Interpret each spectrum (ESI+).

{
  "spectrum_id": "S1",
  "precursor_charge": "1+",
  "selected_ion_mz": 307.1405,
  "data": {"307.1395": [100, "precursor"], "202.0974": [72, "C11H12N3O+ (C3H7NO3 lost)"], "150.0663": [23, "C7H8N3O+ (C7H11NO3 lost)"], "204.1131": [19, "C11H14N3O+ (C3H5NO3 lost)"], "70.0651": [16, "C4H8N+"], "220.1081": [15, "C11H14N3O2+ (C3H5NO2 lost)"], "289.1279": 10, "84.0806": [10, "C5H10N+"], "219.1243": [8, "C11H15N4O+ (C3H4O3 lost)"], "265.1272": 8, "162.0667": [6, "C8H8N3O+ (C6H11NO3 lost)"], "72.0806": [5, "C4H10N+"], "116.0703": [4, "C5H10NO2+ (C9H9N3O2 lost)"], "247.1189": [4, "C12H15N4O2+ (C2H4O2 lost)"]}
}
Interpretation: Best formula C14H18N4O4 as [M+H]+; not identified further. RT 2.2 min.

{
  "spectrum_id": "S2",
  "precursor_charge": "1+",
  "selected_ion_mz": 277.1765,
  "data": {"100.0757": [100, "C5H10NO+ (C7H15NO4 lost)"], "118.0863": [90, "C5H12NO2+ (C7H13NO3 lost)"], "277.1767": [42, "precursor"], "82.0652": [18, "C5H8N+ (C7H17NO5 lost)"], "84.0808": [11, "C5H10N+ (C7H15NO5 lost)"], "72.0808": [10, "C4H10N+"], "70.0653": [10, "C4H8N+"], "88.0756": [8, "C4H10NO+ (C8H15NO4 lost)"], "259.1649": [8, "C12H23N2O4+ (H2O lost)"], "188.0703": 8, "56.0497": [8, "C3H6N+"], "231.1120": 6, "253.9856": 6, "132.0808": [6, "C9H10N+ (C3H15NO5 lost)"]}
}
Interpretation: C12H25N2O5+; most likely C12H24N2O5 as [M+H]+. No structure assigned. Class: Carboxylic acids and derivatives. RT 2.9 min.

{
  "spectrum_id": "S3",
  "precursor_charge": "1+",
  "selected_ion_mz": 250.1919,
  "data": {"70.0652": [100, "C4H8N+ (C10H16N2O lost)"], "120.0808": [64, "C8H10N+ (C6H14N2O lost)"], "250.1916": [60, "precursor"], "112.0757": [55, "C6H10NO+ (C8H14N2 lost)"], "94.0651": [20, "C6H8N+ (C8H16N2O lost)"], "134.0963": [7, "C9H12N+ (C5H12N2O lost)"], "84.0807": [5, "C5H10N+ (C9H14N2O lost)"], "169.1338": [5, "C9H17N2O+ (C5H7N lost)"], "110.0965": [5, "C7H12N+ (C7H12N2O lost)"]}
}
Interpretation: C14H24N3O+; most likely C14H23N3O as [M+H]+. No structure assigned. RT 2.9 min.

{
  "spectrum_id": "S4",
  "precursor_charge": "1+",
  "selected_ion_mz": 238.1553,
  "data": {"82.0651": [100, "C5H8N+ (C7H12N2O2 lost)"], "114.0913": [51, "C6H12NO+ (C6H8N2O lost)"], "72.0808": [39, "C4H10N+ (C8H10N2O2 lost)"], "238.1567": [26, "precursor"], "196.1443": [21, "C10H18N3O+ (C2H2O lost)"], "84.0808": [19, "C5H10N+ (C7H10N2O2 lost)"], "72.0444": [14, "C3H6NO+ (C9H14N2O lost)"], "108.0808": [14, "C7H10N+ (C5H10N2O2 lost)"], "70.0652": [14, "C4H8N+ (C8H12N2O2 lost)"], "163.1231": [13, "C10H15N2+ (C2H5NO2 lost)"], "120.0807": [12, "C8H10N+ (C4H10N2O2 lost)"], "142.0499": 8, "112.0758": [8, "C6H10NO+ (C6H10N2O lost)"], "175.1233": [8, "C11H15N2+ (CH5NO2 lost)"]}
}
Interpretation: Ion formula C12H20N3O2+; adduct and structure open. RT 3.0 min.

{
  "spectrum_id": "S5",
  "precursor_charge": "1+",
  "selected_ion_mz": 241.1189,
  "data": {"98.0601": [100, "C5H8NO+ (C6H9NO3 lost)"], "70.0651": [61, "C4H8N+ (C7H9NO4 lost)"], "82.0651": [52, "C5H8N+ (C6H9NO4 lost)"], "241.1197": [46, "precursor"], "84.0807": [35, "C5H10N+ (C6H7NO4 lost)"], "126.0554": [31, "C6H8NO2+ (C5H9NO2 lost)"], "223.1081": [21, "C11H15N2O3+ (H2O lost)"], "205.0972": [17, "C11H13N2O2+ (2 H2O lost)"], "195.1134": [14, "C10H15N2O2+ (CH2O2 lost)"], "177.1024": [14, "C10H13N2O+ (CH2O2 + H2O lost)"], "195.1490": 14, "116.0706": [12, "C5H10NO2+ (C6H7NO2 lost)"], "128.0709": [9, "C6H10NO2+ (C5H7NO2 lost)"], "84.0442": [8, "C4H6NO+ (C7H11NO3 lost)"]}
}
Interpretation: C11H17N2O4+; most likely C11H16N2O4 as [M+H]+. No structure assigned. Class: Carboxylic acids and derivatives. RT 3.0 min.
Candidates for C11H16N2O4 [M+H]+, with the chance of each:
- O=CN1CCCC1C(=O)N1CCCC1C(=O)O (in silico) 17%
- O=C(O)C1CCCN1C(=O)CN1CCCC1=O 3%
- other 80%

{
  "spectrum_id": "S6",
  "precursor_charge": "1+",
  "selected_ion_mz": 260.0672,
  "data": {"260.0663": [100, "precursor"], "232.0716": [75, "C11H10N3O3+ (CO lost)"], "214.0613": [46, "C11H8N3O2+ (CH2O2 lost)"], "141.0658": 43, "120.0445": [28, "C7H6NO+ (C5H4N2O3 lost)"], "84.0807": 23, "157.0635": [22, "C9H7N3+•"], "70.0652": 19, "224.0912": 18, "109.0286": [18, "C6H5O2+ (C6H5N3O2 lost)"], "86.0963": 15, "186.0663": [14, "C10H8N3O+ (C2H2O3 lost)"], "232.1085": 12, "116.0707": 11}
}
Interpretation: C12H10N3O4+; most likely C12H9N3O4 as [M+H]+. No structure assigned. RT 3.1 min.
Candidates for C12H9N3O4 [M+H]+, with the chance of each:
- 6-(1,3-benzodioxol-5-ylamino)pyrazine-2-carboxylic acid, O=C(O)c1cncc(Nc2ccc3c(c2)OCO3)n1 18%
- other 82%

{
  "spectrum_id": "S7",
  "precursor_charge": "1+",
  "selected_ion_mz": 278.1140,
  "data": {"278.1132": [100, "precursor"], "260.1030": [42, "C13H14N3O3+ (H2O lost)"], "141.0658": [30, "C6H9N2O2+ (C7H7NO2 lost)"], "120.0444": [21, "C7H6NO+ (C6H10N2O3 lost)"], "232.1077": [16, "C12H14N3O2+ (CH2O2 lost)"], "114.0661": [14, "C4H8N3O+ (C9H8O3 lost)"], "70.0651": [12, "C4H8N+"], "84.0808": [9, "C5H10N+ (C8H6N2O4 lost)"], "176.0701": [8, "C10H10NO2+ (C3H6N2O2 lost)"], "132.0805": [8, "C9H10N+ (C4H6N2O4 lost)"], "150.0551": [7, "C8H8NO2+ (C5H8N2O2 lost)"], "233.1648": 6, "56.0497": [5, "C3H6N+"], "130.0655": [5, "C9H8N+ (C4H8N2O4 lost)"]}
}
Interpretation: Ion formula C13H16N3O4+; adduct and structure open. RT 3.1 min.

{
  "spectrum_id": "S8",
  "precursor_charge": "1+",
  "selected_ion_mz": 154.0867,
  "data": {"154.0863": [100, "precursor"], "126.0914": [88, "C7H12NO+ (CO lost)"], "55.0545": [29, "C4H7+ (C4H5NO2 lost)"], "98.0965": [28, "C6H12N+ (C2O2 lost)"], "83.0855": [21, "C6H11+ (C2HNO2 lost)"], "84.0808": [16, "C5H10N+ (C3H2O2 lost)"], "72.9371": 9, "113.9637": 8, "81.0698": [8, "C6H9+ (C2H3NO2 lost)"], "136.0757": [7, "C8H10NO+ (H2O lost)"], "70.0652": [7, "C4H8N+ (C4H4O2 lost)"], "108.0445": [5, "C6H6NO+ (C2H6O lost)"], "112.0392": [4, "C5H6NO2+ (C3H6 lost)"], "131.9745": 4}
}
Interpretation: Ion formula C8H12NO2+; adduct and structure open. RT 3.2 min.

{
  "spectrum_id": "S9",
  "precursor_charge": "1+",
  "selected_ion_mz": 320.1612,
  "data": {"320.1602": [100, "precursor"], "84.0808": [59, "C5H10N+"], "275.1391": [54, "C15H19N2O3+ (CH3NO lost)"], "70.0650": [27, "C4H8N+"], "276.2074": 26, "146.0604": [21, "C9H8NO+ (C7H14N2O3 lost)"], "188.0707": [21, "C11H10NO2+ (C5H12N2O2 lost)"], "149.1075": [20, "C9H13N2+ (C7H9NO4 lost)"], "233.1648": [20, "C14H21N2O+ (C2HNO3 lost)"], "86.0963": [19, "C5H12N+"], "247.1441": [11, "C14H19N2O2+ (C2H3NO2 lost)"], "72.0808": [11, "C4H10N+"], "232.1813": [10, "C14H22N3+ (C2O4 lost)"], "130.0655": [10, "C9H8N+ (C7H14N2O4 lost)"]}
}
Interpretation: Tentative composition C16H22N3O4+. This ion alone may not settle the call. RT 3.4 min.

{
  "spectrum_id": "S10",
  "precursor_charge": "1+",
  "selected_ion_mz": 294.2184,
  "data": {"294.2170": [100, "precursor"], "95.0603": [44, "C5H7N2+ (C11H21NO2 lost)"], "84.0807": [28, "C5H10N+"], "265.1901": [17, "C15H25N2O2+ (CH3N lost)"], "277.1916": [15, "C16H25N2O2+ (NH3 lost)"], "259.1803": [12, "C16H23N2O+ (H2O + NH3 lost)"], "247.1804": [10, "C15H23N2O+ (CH5NO lost)"], "86.0963": [9, "C5H12N+"], "70.0651": [8, "C4H8N+"], "83.0601": [8, "C4H7N2+"], "249.1957": [6, "C15H25N2O+ (CH3NO lost)"], "276.2049": 6, "130.0859": [5, "C6H12NO2+ (C10H16N2 lost)"], "120.0807": [5, "C8H10N+ (C8H18N2O2 lost)"]}
}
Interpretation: Best formula C16H27N3O2 as [M+H]+; not identified further. RT 3.4 min.

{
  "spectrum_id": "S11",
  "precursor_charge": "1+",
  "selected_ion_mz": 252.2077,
  "data": {"252.2071": [100, "precursor"], "82.0651": [57, "C5H8N+ (C9H18N2O lost)"], "128.1071": [34, "C7H14NO+ (C7H12N2 lost)"], "86.0600": [30, "C4H8NO+ (C10H18N2 lost)"], "84.0808": [17, "C5H10N+ (C9H16N2O lost)"], "70.0652": [15, "C4H8N+ (C10H18N2O lost)"], "72.0807": [15, "C4H10N+ (C10H16N2O lost)"], "146.0966": 9, "108.0808": [9, "C7H10N+ (C7H16N2O lost)"], "206.1173": 9, "107.0487": [8, "C7H7O+ (C7H19N3 lost)"], "134.0962": [6, "C9H12N+ (C5H14N2O lost)"], "192.1010": 6, "210.1609": [6, "C11H20N3O+ (C3H6 lost)"]}
}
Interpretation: Ion formula C14H26N3O+; adduct and structure open. This ion alone may not settle the call. RT 3.4 min.

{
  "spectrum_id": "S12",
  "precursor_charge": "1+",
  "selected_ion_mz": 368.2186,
  "data": {"368.2200": [100, "precursor"], "84.0808": [64, "C5H10N+"], "305.1861": [25, "C17H25N2O3+ (CH5NO2 lost)"], "70.0652": [15, "C4H8N+"], "193.1332": [15, "C11H17N2O+ (C7H13NO4 lost)"], "323.1974": [14, "C17H27N2O4+ (CH3NO lost)"], "239.1392": [12, "C12H19N2O3+ (C6H11NO2 lost)"], "114.0663": [12, "C4H8N3O+"], "86.0967": [9, "C5H12N+"], "191.1185": [8, "C11H15N2O+ (C7H15NO4 lost)"], "130.0866": [8, "C6H12NO2+"], "126.0917": [6, "C7H12NO+"], "125.0712": [6, "C6H9N2O+"], "277.1917": [6, "C16H25N2O2+ (C2H5NO3 lost)"]}
}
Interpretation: C18H30N3O5+; most likely C18H29N3O5 as [M+H]+. No structure assigned. Class: Carboxylic acids and derivatives. RT 3.5 min.

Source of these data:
Sample origin: Mus musculus
Instrument: Q Exactive
Sample: material: feces; strain: C57BL/6J; method: Q Exactive
Study: Hyperglycemic Gut Antibiotic Resilience
Accession: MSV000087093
